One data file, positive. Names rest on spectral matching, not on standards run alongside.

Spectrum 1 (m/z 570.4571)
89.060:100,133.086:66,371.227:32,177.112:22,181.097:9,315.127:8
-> C29H64NO9+; most likely C29H60O9 as [M+NH4]+. No structure assigned. tR 6.0 min.
Candidates for C29H60O9 [M+NH4]+, with the chance of each: CCCCCCCCCCCC(C)OCCOCCOCCOCCOCCOCCOCCOCCO 26%; CCCCCCCCCCCCCOCCOCCOCCOCCOCCOCCOCCOCCO 14%; CCCCCCCCCCC(CC)OCCOCCOCCOCCOCCOCCOCCOCCO (in silico) 4%; CCCCCCC(CCCCCC)OCCOCCOCCOCCOCCOCCOCCOCCO (in silico) 3%; none of these 53%
Assigned peaks: m/z 89.060 C4H9O2+; m/z 133.086 C6H13O3+; m/z 177.112 C8H17O4+; m/z 371.227 C16H35O9+

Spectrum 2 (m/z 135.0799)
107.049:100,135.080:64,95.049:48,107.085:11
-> Ion formula C9H11O+; adduct and structure open. Likely class: Phenol ethers. tR 6.1 min.
Assigned peaks: m/z 95.049 C6H7O+; m/z 107.049 C7H7O+; m/z 107.085 C8H11+; m/z 135.080 precursor

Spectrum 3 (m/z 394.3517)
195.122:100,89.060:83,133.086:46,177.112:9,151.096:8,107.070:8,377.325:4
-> C21H48NO5+; most likely C21H44O5 as [M+NH4]+. No structure assigned. tR 6.1 min.
Candidates for C21H44O5 [M+NH4]+, with the chance of each: 2-[2-[2-(2-tridecoxyethoxy)ethoxy]ethoxy]ethanol, CCCCCCCCCCCCCOCCOCCOCCOCCO 13%; 2-[2-[2-(2-tridecan-7-yloxyethoxy)ethoxy]ethoxy]ethanol, CCCCCCC(CCCCCC)OCCOCCOCCOCCO 6%; CCCCCCCCCCCC(C)OCCOCCOCCOCCO (in silico) 4%; none of these 77%
Assigned peaks: m/z 107.070 C4H11O3+; m/z 151.096 C6H15O4+; m/z 195.122 C8H19O5+; m/z 377.325 C21H45O5+

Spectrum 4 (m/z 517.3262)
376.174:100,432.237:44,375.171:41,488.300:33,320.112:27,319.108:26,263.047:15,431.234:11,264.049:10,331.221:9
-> Unassigned. tR 6.1 min.

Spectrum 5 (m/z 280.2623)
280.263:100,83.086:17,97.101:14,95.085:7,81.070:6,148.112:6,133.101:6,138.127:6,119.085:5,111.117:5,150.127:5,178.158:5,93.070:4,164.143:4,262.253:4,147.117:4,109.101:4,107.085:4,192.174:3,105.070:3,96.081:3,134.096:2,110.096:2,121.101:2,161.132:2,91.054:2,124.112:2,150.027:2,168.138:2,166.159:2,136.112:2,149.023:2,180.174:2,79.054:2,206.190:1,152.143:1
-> C18H34NO+; most likely C18H33NO as [M+H]+. No structure assigned. tR 6.3 min.
Assigned peaks: m/z 79.054 C6H7+; m/z 81.070 C6H9+; m/z 83.086 C6H11+; m/z 91.054 C7H7+; m/z 93.070 C7H9+; m/z 95.085 C7H11+; m/z 96.081 C6H10N+; m/z 97.101 C7H13+; m/z 105.070 C8H9+; m/z 107.085 C8H11+; m/z 109.101 C8H13+; m/z 110.096 C7H12N+; m/z 111.117 C8H15+; m/z 119.085 C9H11+; m/z 121.101 C9H13+; m/z 124.112 C8H14N+; m/z 133.101 C10H13+; m/z 134.096 C9H12N+; m/z 136.112 C9H14N+; m/z 138.127 C9H16N+; m/z 147.117 C11H15+; m/z 148.112 C10H14N+; m/z 150.127 C10H16N+; m/z 152.143 C10H18N+; m/z 164.143 C11H18N+; m/z 166.159 C11H20N+; m/z 168.138 C10H18NO+; m/z 178.158 C12H20N+; m/z 180.174 C12H22N+; m/z 192.174 C13H22N+; m/z 206.190 C14H24N+; m/z 262.253 C18H32N+; m/z 280.263 precursor

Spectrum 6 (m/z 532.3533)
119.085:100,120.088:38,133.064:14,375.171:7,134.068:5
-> Not annotated. tR 6.5 min.

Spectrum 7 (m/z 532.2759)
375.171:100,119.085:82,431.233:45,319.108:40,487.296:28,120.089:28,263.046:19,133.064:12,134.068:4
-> Unknown. tR 6.5 min.

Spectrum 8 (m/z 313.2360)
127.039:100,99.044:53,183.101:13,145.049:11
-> C18H33O4+; most likely C18H32O4 as [M+H]+. No structure assigned. Likely class: Fatty Acyls. tR 6.6 min.
Assigned peaks: m/z 99.044 C5H7O2+; m/z 127.039 C6H7O3+; m/z 145.049 C6H9O4+; m/z 183.101 C10H15O3+

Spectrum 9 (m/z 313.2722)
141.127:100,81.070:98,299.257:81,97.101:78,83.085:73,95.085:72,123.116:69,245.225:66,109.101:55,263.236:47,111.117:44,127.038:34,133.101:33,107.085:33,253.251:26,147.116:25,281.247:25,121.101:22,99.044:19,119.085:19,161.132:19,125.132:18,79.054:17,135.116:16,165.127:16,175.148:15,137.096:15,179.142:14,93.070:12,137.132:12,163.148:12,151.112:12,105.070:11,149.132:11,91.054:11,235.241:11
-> Ion formula C19H37O3+; adduct and structure open. Likely class: Fatty Acyls. tR 6.6 min.
Assigned peaks: m/z 79.054 C6H7+; m/z 81.070 C6H9+; m/z 83.085 C6H11+; m/z 91.054 C7H7+; m/z 93.070 C7H9+; m/z 95.085 C7H11+; m/z 97.101 C7H13+; m/z 99.044 C5H7O2+; m/z 105.070 C8H9+; m/z 107.085 C8H11+; m/z 109.101 C8H13+; m/z 111.117 C8H15+; m/z 119.085 C9H11+; m/z 121.101 C9H13+; m/z 123.116 C9H15+; m/z 125.132 C9H17+; m/z 133.101 C10H13+; m/z 135.116 C10H15+; m/z 137.096 C9H13O+; m/z 137.132 C10H17+; m/z 141.127 C9H17O+; m/z 147.116 C11H15+; m/z 149.132 C11H17+; m/z 151.112 C10H15O+; m/z 161.132 C12H17+; m/z 163.148 C12H19+; m/z 165.127 C11H17O+; m/z 235.241 C17H31+; m/z 245.225 C18H29+; m/z 253.251 C17H33O+; m/z 263.236 C18H31O+; m/z 281.247 C18H33O2+; m/z 299.257 C18H35O3+

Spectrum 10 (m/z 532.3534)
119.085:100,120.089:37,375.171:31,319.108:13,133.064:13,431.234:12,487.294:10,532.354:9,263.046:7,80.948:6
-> No annotation. tR 6.7 min.

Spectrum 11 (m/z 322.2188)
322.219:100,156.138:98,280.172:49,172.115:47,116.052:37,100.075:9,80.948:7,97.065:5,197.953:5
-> Tentative composition C19H32NOS+. tR 6.7 min.
Assigned peaks: m/z 97.065 C6H9O+; m/z 100.075 C5H10NO+; m/z 116.052 C5H10NS+; m/z 156.138 C9H18NO+; m/z 172.115 C9H18NS+; m/z 280.172 C16H26NOS+; m/z 322.219 precursor

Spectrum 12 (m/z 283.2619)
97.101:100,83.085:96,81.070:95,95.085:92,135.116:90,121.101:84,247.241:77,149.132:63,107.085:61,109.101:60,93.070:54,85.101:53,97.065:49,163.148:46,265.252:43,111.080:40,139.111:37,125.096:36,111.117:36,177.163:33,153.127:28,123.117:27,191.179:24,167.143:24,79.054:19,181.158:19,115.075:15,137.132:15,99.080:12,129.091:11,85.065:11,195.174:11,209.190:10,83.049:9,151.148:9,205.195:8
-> Tentative: FA 18:1 (C18H34O2, [M+H]+). tR 6.8 min.
Assigned peaks: m/z 79.054 C6H7+; m/z 81.070 C6H9+; m/z 83.085 C6H11+; m/z 85.065 C5H9O+; m/z 85.101 C6H13+; m/z 93.070 C7H9+; m/z 95.085 C7H11+; m/z 97.065 C6H9O+; m/z 97.101 C7H13+; m/z 99.080 C6H11O+; m/z 107.085 C8H11+; m/z 109.101 C8H13+; m/z 111.080 C7H11O+; m/z 111.117 C8H15+; m/z 121.101 C9H13+; m/z 123.117 C9H15+; m/z 125.096 C8H13O+; m/z 135.116 C10H15+; m/z 137.132 C10H17+; m/z 139.111 C9H15O+; m/z 149.132 C11H17+; m/z 151.148 C11H19+; m/z 167.143 C11H19O+; m/z 247.241 C18H31+; m/z 265.252 C18H33O+

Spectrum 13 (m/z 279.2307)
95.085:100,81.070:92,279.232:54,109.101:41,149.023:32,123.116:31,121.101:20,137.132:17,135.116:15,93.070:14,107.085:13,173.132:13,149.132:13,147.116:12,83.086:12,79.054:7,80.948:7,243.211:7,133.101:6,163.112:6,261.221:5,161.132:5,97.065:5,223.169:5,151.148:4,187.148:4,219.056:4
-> [M+H]+ of C18H30O2. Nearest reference: FA 18:3; the fit is partial. tR 6.8 min.
Assigned peaks: m/z 79.054 C6H7+; m/z 81.070 C6H9+; m/z 93.070 C7H9+; m/z 95.085 C7H11+; m/z 97.065 C6H9O+; m/z 107.085 C8H11+; m/z 109.101 C8H13+; m/z 121.101 C9H13+; m/z 123.116 C9H15+; m/z 133.101 C10H13+; m/z 135.116 C10H15+; m/z 137.132 C10H17+; m/z 147.116 C11H15+; m/z 149.132 C11H17+; m/z 151.148 C11H19+; m/z 163.112 C11H15O+; m/z 261.221 C18H29O+; m/z 279.232 precursor

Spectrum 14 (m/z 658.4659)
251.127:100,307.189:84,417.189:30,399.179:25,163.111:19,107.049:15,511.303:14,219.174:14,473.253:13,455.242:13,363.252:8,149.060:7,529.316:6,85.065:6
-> C39H64NO7+; most likely C39H60O7 as [M+NH4]+. No structure assigned. tR 6.9 min.
Candidates for C39H60O7 [M+NH4]+, with the chance of each: CC(CO)(COC(=O)CCc1cc(C(C)(C)C)c(O)c(C(C)(C)C)c1)COC(=O)CCc1cc(C(C)(C)C)c(O)c(C(C)(C)C)c1 (in silico) 16%; none of these 84%
Assigned peaks: m/z 85.065 C5H9O+; m/z 107.049 C7H7O+; m/z 149.060 C9H9O2+; m/z 163.111 C11H15O+; m/z 219.174 C15H23O+; m/z 251.127 C14H19O4+; m/z 307.189 C18H27O4+; m/z 363.252 C22H35O4+; m/z 417.189 C23H29O7+; m/z 473.253 C27H37O7+; m/z 529.316 C31H45O7+

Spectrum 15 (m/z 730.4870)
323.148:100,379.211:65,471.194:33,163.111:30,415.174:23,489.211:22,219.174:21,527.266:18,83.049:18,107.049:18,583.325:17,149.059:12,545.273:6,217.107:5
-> C42H68NO9+; most likely C42H64O9 as [M+NH4]+. No structure assigned. tR 6.9 min.
Candidates for C42H64O9 [M+NH4]+, with the chance of each: CCC(=O)OCC(CO)(COC(=O)CCc1cc(C(C)(C)C)c(O)c(C(C)(C)C)c1)COC(=O)CCc1cc(C(C)(C)C)c(O)c(C(C)(C)C)c1 (in silico) 12%; CC(C)(C)c1cc(CCC(=O)OCC(CO)(COCC2CO2)COC(=O)CCc2cc(C(C)(C)C)c(O)c(C(C)(C)C)c2)cc(C(C)(C)C)c1O (in silico) 8%; none of these 80%
Assigned peaks: m/z 83.049 C5H7O+; m/z 107.049 C7H7O+; m/z 149.059 C9H9O2+; m/z 163.111 C11H15O+; m/z 217.107 C10H17O5+; m/z 219.174 C15H23O+; m/z 323.148 C17H23O6+; m/z 379.211 C21H31O6+; m/z 415.174 C23H27O7+; m/z 489.211 C26H33O9+; m/z 545.273 C30H41O9+

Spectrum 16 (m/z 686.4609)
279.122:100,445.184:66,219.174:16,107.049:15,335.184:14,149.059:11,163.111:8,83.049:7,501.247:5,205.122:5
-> C40H64NO8+; most likely C40H60O8 as [M+NH4]+. No structure assigned. Likely class: Benzene and substituted derivatives. tR 7.0 min.
Candidates for C40H60O8 [M+NH4]+, with the chance of each: CC(C)(C)c1cc(CCC(=O)OCC2(COC(=O)CCc3cc(C(C)(C)C)c(O)c(C(C)(C)C)c3)COCOC2)cc(C(C)(C)C)c1O (in silico) 19%; CC(COC=O)(COC(=O)CCc1cc(C(C)(C)C)c(O)c(C(C)(C)C)c1)COC(=O)CCc1cc(C(C)(C)C)c(O)c(C(C)(C)C)c1 5%; none of these 76%
Assigned peaks: m/z 83.049 C5H7O+; m/z 107.049 C7H7O+; m/z 149.059 C9H9O2+; m/z 163.111 C11H15O+; m/z 205.122 C13H17O2+; m/z 219.174 C15H23O+; m/z 279.122 C15H19O5+; m/z 335.184 C19H27O5+; m/z 445.184 C24H29O8+; m/z 501.247 C28H37O8+

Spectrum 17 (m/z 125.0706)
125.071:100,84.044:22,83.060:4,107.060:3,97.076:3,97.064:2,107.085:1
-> Ion formula C6H9N2O+; adduct and structure open. tR 7.1 min.
Assigned peaks: m/z 83.060 C4H7N2+; m/z 84.044 C4H6NO+; m/z 97.076 C5H9N2+; m/z 107.060 C6H7N2+; m/z 125.071 precursor

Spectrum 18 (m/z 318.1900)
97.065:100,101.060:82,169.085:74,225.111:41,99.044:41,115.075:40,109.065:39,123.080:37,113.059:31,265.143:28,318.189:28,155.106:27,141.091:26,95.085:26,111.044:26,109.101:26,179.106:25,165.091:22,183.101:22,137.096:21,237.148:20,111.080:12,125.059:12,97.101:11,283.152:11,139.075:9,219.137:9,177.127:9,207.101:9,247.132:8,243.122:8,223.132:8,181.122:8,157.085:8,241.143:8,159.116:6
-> C15H28NO6+; most likely C15H24O6 as [M+NH4]+. No structure assigned. tR 7.1 min.
Assigned peaks: m/z 95.085 C7H11+; m/z 97.065 C6H9O+; m/z 97.101 C7H13+; m/z 99.044 C5H7O2+; m/z 101.060 C5H9O2+; m/z 109.065 C7H9O+; m/z 109.101 C8H13+; m/z 111.044 C6H7O2+; m/z 111.080 C7H11O+; m/z 113.059 C6H9O2+; m/z 115.075 C6H11O2+; m/z 123.080 C8H11O+; m/z 125.059 C7H9O2+; m/z 137.096 C9H13O+; m/z 139.075 C8H11O2+; m/z 141.091 C8H13O2+; m/z 155.106 C9H15O2+; m/z 157.085 C8H13O3+; m/z 159.116 C12H15+; m/z 165.091 C10H13O2+; m/z 169.085 C9H13O3+; m/z 177.127 C12H17O+; m/z 181.122 C11H17O2+; m/z 183.101 C10H15O3+; m/z 207.101 C12H15O3+; m/z 219.137 C14H19O2+; m/z 223.132 C13H19O3+; m/z 225.111 C12H17O4+; m/z 237.148 C14H21O3+; m/z 241.143 C13H21O4+; m/z 243.122 C12H19O5+; m/z 247.132 C15H19O3+; m/z 265.143 C15H21O4+; m/z 283.152 C15H23O5+; m/z 318.189 precursor

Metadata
Species: Homo sapiens
Mass spectrometer: Q Exactive
Preparation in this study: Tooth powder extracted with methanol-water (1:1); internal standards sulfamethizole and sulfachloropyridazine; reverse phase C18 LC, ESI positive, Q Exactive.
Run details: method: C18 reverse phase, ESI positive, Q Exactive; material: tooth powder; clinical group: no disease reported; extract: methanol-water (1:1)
Study: phase2 1000 teeth
